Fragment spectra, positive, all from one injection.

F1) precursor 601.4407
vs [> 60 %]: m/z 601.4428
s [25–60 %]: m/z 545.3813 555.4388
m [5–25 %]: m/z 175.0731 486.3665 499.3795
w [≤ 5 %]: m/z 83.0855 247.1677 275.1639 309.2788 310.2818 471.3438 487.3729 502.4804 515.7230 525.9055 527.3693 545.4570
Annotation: No annotation. Elutes at 7.6 min.

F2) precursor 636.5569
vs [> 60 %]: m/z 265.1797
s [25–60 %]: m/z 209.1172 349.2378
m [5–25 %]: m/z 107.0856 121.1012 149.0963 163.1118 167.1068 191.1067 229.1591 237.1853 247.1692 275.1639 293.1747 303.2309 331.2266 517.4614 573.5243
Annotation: C39H74NO5+; most likely C39H70O5 as [M+NH4]+. No structure assigned. Elutes at 7.6 min.
Annotated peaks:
  107.0856: C8H11+
  121.1012: C9H13+
  149.0963: C10H13O+
  163.1118: C11H15O+
  167.1068: C10H15O2+
  191.1067: C12H15O2+
  209.1172: C12H17O3+
  229.1591: C16H21O+
  237.1853: C15H25O2+
  247.1692: C16H23O2+
  265.1797: C16H25O3+
  275.1639: C17H23O3+
  293.1747: C17H25O4+
  303.2309: C20H31O2+
  331.2266: C21H31O3+
  349.2378: C21H33O4+
  517.4614: C34H61O3+ (C5H13NO2 lost)
  573.5243: C38H69O3+ (CH5NO2 lost)

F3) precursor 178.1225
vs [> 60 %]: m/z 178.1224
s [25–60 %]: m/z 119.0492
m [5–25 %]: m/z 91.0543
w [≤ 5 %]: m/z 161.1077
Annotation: Composition C11H16NO+; not identified further. Elutes at 7.7 min.
Annotated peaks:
  91.0543: C7H7+ (C4H9NO lost)
  119.0492: C8H7O+ (C3H9N lost)
  178.1224: C11H16NO+ (precursor)

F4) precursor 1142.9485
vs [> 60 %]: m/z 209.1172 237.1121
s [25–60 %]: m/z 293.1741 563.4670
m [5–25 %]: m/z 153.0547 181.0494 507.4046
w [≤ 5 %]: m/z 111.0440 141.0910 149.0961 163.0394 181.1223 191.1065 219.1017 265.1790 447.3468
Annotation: Unassigned. Elutes at 7.5 min.

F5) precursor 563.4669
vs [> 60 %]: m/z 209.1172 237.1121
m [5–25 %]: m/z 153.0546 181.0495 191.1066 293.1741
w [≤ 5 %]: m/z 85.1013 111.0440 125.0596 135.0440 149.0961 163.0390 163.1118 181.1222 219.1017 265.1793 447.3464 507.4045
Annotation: Composition C35H63O5+; not identified further. Elutes at 7.5 min.
Annotated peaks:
  111.0440: C6H7O2+
  153.0546: C8H9O3+
  181.0495: C9H9O4+
  191.1066: C12H15O2+
  209.1172: C12H17O3+
  219.1017: C13H15O3+
  237.1121: C13H17O4+
  293.1741: C17H25O4+

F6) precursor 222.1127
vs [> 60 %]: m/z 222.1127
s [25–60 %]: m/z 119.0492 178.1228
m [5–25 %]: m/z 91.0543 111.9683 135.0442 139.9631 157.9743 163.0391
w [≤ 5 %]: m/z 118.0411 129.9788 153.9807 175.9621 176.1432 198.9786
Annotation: Composition C12H16NO3+; not identified further. Elutes at 8.0 min.
Annotated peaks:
  91.0543: C7H7+ (C5H9NO3 lost)
  119.0492: C8H7O+ (C4H9NO2 lost)
  135.0442: C8H7O2+ (C4H9NO lost)
  163.0391: C9H7O3+ (C3H9N lost)
  178.1228: C11H16NO+ (CO2 lost)
  222.1127: C12H16NO3+ (precursor)

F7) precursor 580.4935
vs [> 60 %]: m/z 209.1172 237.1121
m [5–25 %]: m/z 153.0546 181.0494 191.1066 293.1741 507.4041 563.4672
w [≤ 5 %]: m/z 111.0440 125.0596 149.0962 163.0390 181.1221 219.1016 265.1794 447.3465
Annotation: C35H66NO5+; most likely C35H62O5 as [M+NH4]+. No structure assigned. Elutes at 7.5 min.
Annotated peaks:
  153.0546: C8H9O3+
  181.0494: C9H9O4+
  191.1066: C12H15O2+
  209.1172: C12H17O3+
  237.1121: C13H17O4+
  293.1741: C17H25O4+
  507.4041: C31H55O5+ (C4H11N lost)
  563.4672: C35H63O5+ (NH3 lost)

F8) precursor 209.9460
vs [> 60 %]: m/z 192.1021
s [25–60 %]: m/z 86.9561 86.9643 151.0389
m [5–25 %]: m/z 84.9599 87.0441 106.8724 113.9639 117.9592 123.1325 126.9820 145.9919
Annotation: No annotation. Elutes at 7.9 min.

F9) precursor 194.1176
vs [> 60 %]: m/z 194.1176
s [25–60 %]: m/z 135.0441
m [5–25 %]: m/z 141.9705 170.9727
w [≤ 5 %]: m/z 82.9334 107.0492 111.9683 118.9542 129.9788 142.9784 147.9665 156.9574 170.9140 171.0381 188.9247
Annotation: Composition C11H16NO2+; not identified further. Elutes at 8.0 min.
Annotated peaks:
  107.0492: C7H7O+ (C4H9NO lost)
  135.0441: C8H7O2+ (C3H9N lost)
  194.1176: C11H16NO2+ (precursor)

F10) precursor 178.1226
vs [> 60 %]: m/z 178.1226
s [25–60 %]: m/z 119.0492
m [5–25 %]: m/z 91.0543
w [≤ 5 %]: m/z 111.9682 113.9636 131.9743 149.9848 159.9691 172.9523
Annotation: Composition C11H16NO+; not identified further. Elutes at 7.8 min.
Annotated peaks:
  91.0543: C7H7+ (C4H9NO lost)
  119.0492: C8H7O+ (C3H9N lost)
  178.1226: C11H16NO+ (precursor)
Candidates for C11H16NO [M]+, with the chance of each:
  [(E)-2-(4-hydroxyphenyl)ethenyl]-trimethylazanium, C[N+](C)(C)C=Cc1ccc(O)cc1 (12%)
  trimethyl(phenacyl)azanium, C[N+](C)(C)CC(=O)c1ccccc1 (10%)
  trimethyl-(4-methylbenzoyl)azanium, Cc1ccc(C(=O)[N+](C)(C)C)cc1 (6%)
  (2-formylphenyl)methyl-trimethylazanium, C[N+](C)(C)Cc1ccccc1C=O (5%)
  other (67%)

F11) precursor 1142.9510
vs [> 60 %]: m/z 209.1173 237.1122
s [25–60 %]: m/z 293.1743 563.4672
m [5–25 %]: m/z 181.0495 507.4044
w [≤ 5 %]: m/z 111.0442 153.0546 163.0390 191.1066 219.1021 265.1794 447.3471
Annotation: No annotation. Elutes at 7.5 min.

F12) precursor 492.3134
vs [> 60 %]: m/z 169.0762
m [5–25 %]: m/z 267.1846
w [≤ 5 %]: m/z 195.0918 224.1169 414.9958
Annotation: Unassigned. Elutes at 7.5 min.

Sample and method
Species: Amycolatopsis
Acquired on: Q-Exactive
Study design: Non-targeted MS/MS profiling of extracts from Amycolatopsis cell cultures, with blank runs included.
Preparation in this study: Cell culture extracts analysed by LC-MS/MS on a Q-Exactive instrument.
Method: Q-Exactive LC-MS/MS
Material: cell culture extract
Study: Amycolatopsis Extracts
